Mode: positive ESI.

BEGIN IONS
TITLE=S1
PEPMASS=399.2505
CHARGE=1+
55.0545 68 C4H7+
57.0701 96 C4H9+
59.0491 11
81.0694 7
83.0853 33 C6H11+
88.0752 6
93.0697 8
98.9838 40 H4O4P+
101.0960 10 C6H13O+
124.9991 14 C2H6O4P+
143.0103 47 C2H8O5P+
154.8735 6
187.1100 9
199.0729 100 C6H16O5P+
296.2944 7
300.2644 7
321.2353 7
329.0749 7
END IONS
[M+H]+ of Tri(butoxyethyl)phosphate (C18H39O7P); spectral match. CCCCOCCOP(=O)(OCCOCCCC)OCCOCCCC No standard was run, so an isomer is possible. Compound class: Organic phosphoric acids and derivatives. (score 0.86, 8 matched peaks). Observed at 654 s.

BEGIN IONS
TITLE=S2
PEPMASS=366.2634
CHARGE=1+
93.0697 15 C7H9+
107.0853 15 C8H11+
109.1013 17 C8H13+
113.0960 20 C7H13O+
121.1012 17 C9H13+
133.1011 15 C10H13+
147.1161 24 C11H15+
149.0957 38 C10H13O+
159.1169 15 C12H15+
169.1012 18 C13H13+ (loss of C8H23NO4)
173.1324 15 C13H17+ (loss of C8H19NO4)
185.1325 12 C14H17+ (loss of C7H19NO4)
197.1321 22 C15H17+ (loss of C6H19NO4)
199.1478 32 C15H19+ (loss of C6H17NO4)
211.1481 12
253.1950 49 C19H25+ (loss of C2H11NO4)
271.2048 100 C19H27O+ (loss of C2H9NO3)
325.2122 34
END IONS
The ion is C21H36NO4+. Confidence 0.98. Observed at 649 s.

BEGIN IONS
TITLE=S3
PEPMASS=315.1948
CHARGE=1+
81.0697 2
95.0853 2
107.0854 1
131.0853 2 C10H11+ (loss of C10H16O3)
145.0643 2 C10H9O+ (loss of C10H18O2)
147.0802 4 C10H11O+ (loss of C10H16O2)
149.0595 2
171.0797 2 C12H11O+ (loss of C8H16O2)
187.1113 100 C13H15O+ (loss of C7H12O2)
188.1146 7
199.1113 7 C14H15O+ (loss of C6H12O2)
209.1316 2 C16H17+ (loss of C4H10O3)
213.1269 5 C15H17O+ (loss of C5H10O2)
227.1425 8 C16H19O+ (loss of C4H8O2)
227.1772 2
251.1788 2 C19H23+ (loss of CH2O2 + H2O)
269.1895 11 C19H25O+ (loss of CH2O2)
315.1946 26 C20H27O3+ precursor
END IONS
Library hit: 1,4a-dimethyl-9-oxo-7-propan-2-yl-3,4,10,10a-tetrahydro-2H-phenanthrene-1-carboxylic acid; C20H26O3; [M+H]+; CC(C)c1ccc2c(c1)C(=O)CC1C(C)(C(=O)O)CCCC21C. No standard was run, so an isomer is possible. Class: Prenol lipids. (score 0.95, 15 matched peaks). Observed at 653 s.

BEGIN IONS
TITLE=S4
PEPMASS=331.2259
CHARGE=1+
67.0543 27 C5H7+
81.0698 37 C6H9+
91.0541 19 C7H7+
93.0697 20 C7H9+
95.0854 41 C7H11+
107.0853 19 C8H11+
109.1011 41 C8H13+
121.1011 25 C9H13+
123.1165 17 C9H15+
135.1164 18 C10H15+ (loss of C11H16O3)
147.1167 28 C11H15+ (loss of C10H16O3)
149.0596 49 C9H9O2+ (loss of C12H22O)
149.0959 100 C10H13O+ (loss of C11H18O2)
189.1272 20 C13H17O+ (loss of C8H14O2)
197.1325 18 C15H17+ (loss of C6H14O3)
253.1948 32 C19H25+ (loss of C2H6O3)
271.2049 46 C19H27O+ (loss of C2H4O2)
285.1844 22 C19H25O2+ (loss of C2H6O)
END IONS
Ion C21H31O3+, likely [M+H]+ of C21H30O3; structure open. Confidence 0.84. Observed at 650 s.
Possible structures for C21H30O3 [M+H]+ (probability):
Totarol-19-Carboxylic Acid, Methyl Ester, COC(=O)C1(C)CCCC2(C)c3ccc(O)c(C(C)C)c3CCC12 (0.07)
C=C1CC23CCC4C(C)(C(=O)OC)CCCC4(C)C2CC1C(=O)C3 (0.07)
other (0.86)

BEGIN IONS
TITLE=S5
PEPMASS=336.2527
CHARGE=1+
95.0854 11 C7H11+
107.0851 10 C8H11+
109.1010 16 C8H13+
121.1009 15 C9H13+
133.1008 14 C10H13+
135.1165 17 C10H15+
145.1011 12 C11H13+ (loss of C9H21NO3)
147.1165 32 C11H15+ (loss of C9H19NO3)
159.1167 20 C12H15+ (loss of C8H19NO3)
173.1322 11 C13H17+ (loss of C7H17NO3)
193.1219 13 C12H17O2+ (loss of C8H17NO)
199.1480 16
209.1323 13
255.2102 100 C19H27+ (loss of CH7NO3)
256.2135 9
265.1943 14 C20H25+ (loss of H9NO3)
283.2047 16 C20H27O+ (loss of 2 H2O + NH3)
301.2153 39 C20H29O2+ (loss of H2O + NH3)
END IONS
The ion is C20H34NO3+. Confidence 1.00. Observed at 655 s.

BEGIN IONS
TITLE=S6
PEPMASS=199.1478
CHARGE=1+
57.0700 5 C4H9+ (loss of C11H10)
69.0700 10 C5H9+ (loss of C10H10)
74.0964 7
81.0697 3
95.0854 4 C7H11+ (loss of C8H8)
115.9640 4
117.9593 6
121.1009 3
142.0780 6
143.0854 29 C11H11+ (loss of C4H8)
156.0932 6
157.1011 100 C12H13+ (loss of C3H6)
158.1044 7
158.1540 15
170.1086 9
171.1167 54 C13H15+ (loss of C2H4)
184.1248 10
199.1481 37 C15H19+ precursor
END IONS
The ion is C15H19+. Confidence 1.00. Observed at 659 s.

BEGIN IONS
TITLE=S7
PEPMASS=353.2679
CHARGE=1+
57.0699 30 C4H9+
67.0543 57 C5H7+
69.0696 24 C5H9+
79.0541 13 C6H7+
81.0697 84 C6H9+
89.0595 20
93.0696 33 C7H9+
95.0853 100 C7H11+
107.0853 36 C8H11+
109.1009 61 C8H13+
121.1010 13 C9H13+
123.1168 24 C9H15+
131.0854 28 C10H11+
133.1014 13 C10H13+
135.1171 38 C10H15+
169.1222 71 C10H17O2+ (loss of C11H20O2)
183.1379 28 C11H19O2+ (loss of C10H18O2)
271.2045 25 C19H27O+ (loss of C2H10O3)
END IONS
The ion is C21H37O4+. Confidence 1.00. Observed at 655 s.

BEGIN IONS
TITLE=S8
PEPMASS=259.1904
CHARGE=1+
55.0546 20 C4H7+
67.0543 14 C5H7+ (loss of C9H20O4)
69.0698 13 C5H9+ (loss of C9H18O4)
71.0855 31 C5H11+ (loss of C9H16O4)
79.0541 12 C6H7+ (loss of C8H20O4)
81.0699 17 C6H9+ (loss of C8H18O4)
83.0854 20 C6H11+ (loss of C8H16O4)
95.0856 15 C7H11+ (loss of C7H16O4)
97.1012 67 C7H13+ (loss of C7H14O4)
107.0855 30 C8H11+ (loss of C6H16O4)
113.9640 17
125.0961 100 C8H13O+ (loss of C6H14O3)
135.0804 13 C9H11O+ (loss of C5H16O3)
153.0908 17
171.1015 53 C9H15O3+ (loss of C5H12O)
189.1121 12 C9H17O4+ (loss of C5H10)
199.1485 12
253.1955 11
END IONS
Ion C14H27O4+, likely [M+H]+ of C14H26O4; structure open. Likely class: Fatty Acyls. Confidence 0.93. Observed at 647 s.
Possible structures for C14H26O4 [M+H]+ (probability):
9-(3-methylbutoxy)-9-oxononanoic acid, CC(C)CCOC(=O)CCCCCCCC(=O)O (0.34)
9-oxo-9-pentoxynonanoic acid, CCCCCOC(=O)CCCCCCCC(=O)O (0.14)
8-hexanoyloxyoctanoic acid, CCCCCC(=O)OCCCCCCCC(=O)O (in silico) (0.04)
other (0.48)

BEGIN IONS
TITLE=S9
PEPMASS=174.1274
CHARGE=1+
55.0544 5 C4H7+ (loss of C8H9N)
67.0543 7 C5H7+ (loss of C7H9N)
69.0697 4 C5H9+ (loss of C7H7N)
81.0698 6 C6H9+ (loss of C6H7N)
82.0650 31 C5H8N+ (loss of C7H8)
83.0854 24 C6H11+ (loss of C6H5N)
95.0853 6 C7H11+ (loss of C5H5N)
97.0639 3
109.0644 4
109.1013 6 C8H13+ (loss of C4H3N)
111.0803 6
119.0849 5 C9H11+ (loss of C3H5N)
128.0709 8
131.0852 6 C10H11+ (loss of C2H5N)
132.0807 8 C9H10N+ (loss of C3H6)
157.0858 8
174.1276 100 C12H16N+ precursor
END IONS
The ion is C12H16N+. Confidence 0.94. Observed at 672 s.

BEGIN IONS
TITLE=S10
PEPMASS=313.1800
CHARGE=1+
91.0540 91 C7H7+
91.9036 42
105.9815 39
107.0489 74 C7H7O+
108.1326 35
145.1009 100 C11H13+ (loss of C9H12O3)
146.8131 49
149.0229 46 C8H5O3+ (loss of C12H20)
150.8053 22
253.1951 51
257.1518 25
262.9820 25
267.1739 48 C19H23O+ (loss of CH2O2)
283.2558 19
285.1851 32 C19H25O2+ (loss of CO)
292.7598 19
302.7089 22
307.9012 91
END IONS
The ion is C20H25O3+. Confidence 0.92. Observed at 657 s.

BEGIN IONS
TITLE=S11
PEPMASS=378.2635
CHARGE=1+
75.0260 79
93.0695 23 C7H9+
95.0853 38 C7H11+
107.0854 31 C8H11+
121.1010 25 C9H13+
133.1011 63 C10H13+
145.1013 27 C11H13+
147.0800 22 C10H11O+
159.1168 27 C12H15+
179.0700 39 C10H11O3+ (loss of C12H25NO)
255.2095 38 C19H27+ (loss of C3H9NO4)
256.2099 28
265.1943 43 C20H25+ (loss of C2H11NO4)
283.2045 100 C20H27O+ (loss of C2H9NO3)
286.2198 25
301.1790 27 C19H25O3+ (loss of C3H11NO)
301.2154 31 C20H29O2+ (loss of C2H7NO2)
343.2257 39 C22H31O3+ (loss of H2O + NH3)
END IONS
Ion C22H36NO4+, likely [M+NH4]+ of C22H32O4; structure open. Confidence 0.99. Observed at 651 s.
Possible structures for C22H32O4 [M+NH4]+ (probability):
C=C1C(=O)C23CCC4C(C)(COC(C)=O)CCCC4(C)C2CCC1(O)C3 (0.15)
other (0.85)

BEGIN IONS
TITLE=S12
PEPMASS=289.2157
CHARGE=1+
81.0698 20 C6H9+
85.0647 17 C5H9O+
95.0853 28 C7H11+ (loss of C12H18O2)
105.0698 13 C8H9+ (loss of C11H20O2)
109.1012 32 C8H13+ (loss of C11H16O2)
121.1011 16 C9H13+ (loss of C10H16O2)
131.0855 12 C10H11+ (loss of C9H18O2)
133.1011 22 C10H13+ (loss of C9H16O2)
147.1167 17 C11H15+ (loss of C8H14O2)
161.1325 18 C12H17+ (loss of C7H12O2)
189.1273 17 C13H17O+ (loss of C6H12O)
197.1328 13
215.1426 39 C15H19O+ (loss of C4H10O)
229.1591 13 C16H21O+ (loss of C3H8O)
243.2100 13 C18H27+ (loss of CH2O2)
253.1936 22
271.2051 100 C19H27O+ (loss of H2O)
289.2153 55 C19H29O2+ precursor
END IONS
The ion is C19H29O2+. Confidence 1.00. Observed at 671 s.

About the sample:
Organisms in the study include: Bacteria, Fungi
Acquired on: Q Exactive Plus
Study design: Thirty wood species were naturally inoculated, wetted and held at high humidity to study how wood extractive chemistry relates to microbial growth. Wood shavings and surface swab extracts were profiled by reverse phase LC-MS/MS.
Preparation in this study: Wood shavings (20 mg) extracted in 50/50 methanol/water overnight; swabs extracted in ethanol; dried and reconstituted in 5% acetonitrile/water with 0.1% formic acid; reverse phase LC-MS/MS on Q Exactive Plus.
Extract: 50% methanol soak
Material: wood shavings extract
Method: reverse phase LC-MS/MS, Q Exactive Plus
Dataset: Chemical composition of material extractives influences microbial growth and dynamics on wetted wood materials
